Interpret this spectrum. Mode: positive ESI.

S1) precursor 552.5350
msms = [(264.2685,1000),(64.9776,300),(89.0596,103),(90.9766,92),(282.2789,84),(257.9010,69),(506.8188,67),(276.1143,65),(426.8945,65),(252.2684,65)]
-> Fragments are those of a ceramide. Mass fits Cer 18:1;O2/17:0, C35H69NO3, as [M+H]+. Double-bond positions are not determined.
Annotated peaks: 282.2789 C18H36NO+; 264.2685 C18H34N+; 252.2684 C17H34N+

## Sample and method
MS platform: Q Exactive
Preparation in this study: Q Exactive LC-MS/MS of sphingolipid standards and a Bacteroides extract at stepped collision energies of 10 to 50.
Sample metadata: run type: standard; material: C17 ceramide d18:1/d17:0 standard; method: MS/MS collision energy 40
Data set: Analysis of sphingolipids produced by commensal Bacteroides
